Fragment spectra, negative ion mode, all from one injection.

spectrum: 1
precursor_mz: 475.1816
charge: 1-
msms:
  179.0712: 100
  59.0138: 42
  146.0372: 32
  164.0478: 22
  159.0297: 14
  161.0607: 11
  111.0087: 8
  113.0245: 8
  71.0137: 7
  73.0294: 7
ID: Composition C21H31O12-; not identified further. (p = 0.98). Energy setting: 27.5.
Structure candidates for C19H28O10 [M+CH3COO]-, most likely first: COc1cc(C=CCO)ccc1OC(CO)COC1OC(CO)C(O)C(O)C1O: 0.24; COc1cc(C=CCOC(CO)COC2OC(CO)C(O)C(O)C2O)ccc1O: 0.04; not listed: 0.72
Peak assignments: 59.0138 C2H3O2-; 71.0137 C3H3O2-; 73.0294 C3H5O2-; 111.0087 C5H3O3-; 113.0245 C5H5O3-; 146.0372 C9H6O2-•; 159.0297 C6H7O5-; 161.0607 C10H9O2-; 164.0478 C9H8O3-•; 179.0712 C10H11O3-

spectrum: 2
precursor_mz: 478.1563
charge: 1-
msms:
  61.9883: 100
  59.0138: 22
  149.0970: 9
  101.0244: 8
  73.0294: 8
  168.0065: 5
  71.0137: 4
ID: Level 4: C19H28NO13-. Energy setting: 27.5.
Peak assignments: 59.0138 C2H3O2-; 71.0137 C3H3O2-; 73.0294 C3H5O2-; 101.0244 C4H5O3-; 149.0970 C10H13O-

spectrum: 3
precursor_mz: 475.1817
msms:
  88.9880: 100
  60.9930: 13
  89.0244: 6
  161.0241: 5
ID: Unassigned. Energy setting: 27.5.

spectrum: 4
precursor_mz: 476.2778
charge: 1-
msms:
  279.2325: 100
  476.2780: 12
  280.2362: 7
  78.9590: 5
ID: [M-H]- of LPE 18:2, C23H44NO7P (rule-based lipid annotation). Energy setting: 27.5.
Peak assignments: 78.9590 O3P-; 476.2780 C23H43NO7P- precursor

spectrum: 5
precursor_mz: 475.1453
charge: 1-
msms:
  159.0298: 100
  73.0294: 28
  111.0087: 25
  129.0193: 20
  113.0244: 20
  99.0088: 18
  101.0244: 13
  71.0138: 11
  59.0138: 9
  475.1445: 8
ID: Composition C20H27O13-; not identified further. (p = 0.98). Energy setting: 27.5.
Peak assignments: 59.0138 C2H3O2-; 71.0138 C3H3O2-; 73.0294 C3H5O2-; 99.0088 C4H3O3-; 101.0244 C4H5O3-; 111.0087 C5H3O3-; 113.0244 C5H5O3-; 129.0193 C5H5O4-; 159.0298 C6H7O5-; 475.1445 C20H27O13- precursor

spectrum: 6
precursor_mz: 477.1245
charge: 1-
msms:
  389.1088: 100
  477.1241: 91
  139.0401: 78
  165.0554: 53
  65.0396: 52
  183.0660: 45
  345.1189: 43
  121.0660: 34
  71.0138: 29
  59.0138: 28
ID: Likely formula C19H26O14 ([M-H]-, ion C19H25O14-). Likely class: Prenol lipids. (p = 0.98). Energy setting: 27.5.
Peak assignments: 59.0138 C2H3O2-; 65.0396 C5H5-; 71.0138 C3H3O2-; 121.0660 C8H9O-; 139.0401 C7H7O3-; 165.0554 C9H9O3-; 183.0660 C9H11O4-; 345.1189 C15H21O9-; 389.1088 C16H21O11- loss of C3H4O3; 477.1241 C19H25O14- precursor

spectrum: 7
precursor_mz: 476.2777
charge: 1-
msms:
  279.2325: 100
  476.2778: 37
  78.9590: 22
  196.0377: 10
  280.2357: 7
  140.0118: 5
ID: LPE 18:2, C23H44NO7P, [M-H]-; lysophosphatidylethanolamine by its class-specific fragments. Double-bond position and branching are not determined. Energy setting: 27.5.
Peak assignments: 78.9590 O3P-; 140.0118 C2H7NO4P-; 196.0377 C5H11NO5P-; 476.2778 C23H43NO7P- precursor

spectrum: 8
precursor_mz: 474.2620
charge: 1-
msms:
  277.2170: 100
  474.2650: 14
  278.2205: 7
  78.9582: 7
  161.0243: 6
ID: [M-H]- of LPE 18:3, C23H42NO7P (rule-based lipid annotation). Energy setting: 27.5.
Peak assignments: 161.0243 C9H5O3-; 277.2170 C18H29O2-; 474.2650 C23H41NO7P- precursor

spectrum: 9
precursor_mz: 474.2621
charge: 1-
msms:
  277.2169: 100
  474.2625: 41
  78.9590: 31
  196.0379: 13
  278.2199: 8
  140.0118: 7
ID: lysophosphatidylethanolamine; LPE 18:3; C23H42NO7P; [M-H]-. Energy setting: 27.5.
Peak assignments: 78.9590 O3P-; 140.0118 C2H7NO4P-; 196.0379 C5H11NO5P-; 277.2169 C18H29O2-; 474.2625 C23H41NO7P- precursor

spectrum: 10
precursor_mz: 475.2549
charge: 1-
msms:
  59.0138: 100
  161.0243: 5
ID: Ion formula probably C23H39O10-. (p = 0.72). Energy setting: 27.5.
Peak assignments: 59.0138 C2H3O2-; 161.0243 C9H5O3-

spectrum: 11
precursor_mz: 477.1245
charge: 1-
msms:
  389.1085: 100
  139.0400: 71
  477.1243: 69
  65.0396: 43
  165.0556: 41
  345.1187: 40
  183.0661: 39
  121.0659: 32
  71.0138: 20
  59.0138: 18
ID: Likely formula C19H26O14 ([M-H]-, ion C19H25O14-). Likely class: Prenol lipids. (p = 0.98). Energy setting: 27.5.
Peak assignments: 59.0138 C2H3O2-; 65.0396 C5H5-; 71.0138 C3H3O2-; 121.0659 C8H9O-; 139.0400 C7H7O3-; 165.0556 C9H9O3-; 183.0661 C9H11O4-; 389.1085 C16H21O11- loss of C3H4O3; 477.1243 C19H25O14- precursor

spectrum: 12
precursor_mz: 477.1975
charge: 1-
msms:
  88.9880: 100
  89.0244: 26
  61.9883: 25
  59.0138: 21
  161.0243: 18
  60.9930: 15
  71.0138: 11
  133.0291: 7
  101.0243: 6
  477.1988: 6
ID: Composition C21H33O12-; not identified further. (p = 0.95). Energy setting: 27.5.
Peak assignments: 59.0138 C2H3O2-; 60.9930 CHO3-; 71.0138 C3H3O2-; 88.9880 C2HO4-; 89.0244 C3H5O3-; 101.0243 C4H5O3-; 133.0291 C8H5O2-; 161.0243 C9H5O3-; 477.1988 C21H33O12- precursor

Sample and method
Species named by the depositors: Forsythia viridissima
Mass spectrometer: Q Exactive
Dataset: Reference metabolome of Forsythia viridissima, several tissues, redundant spectra removed
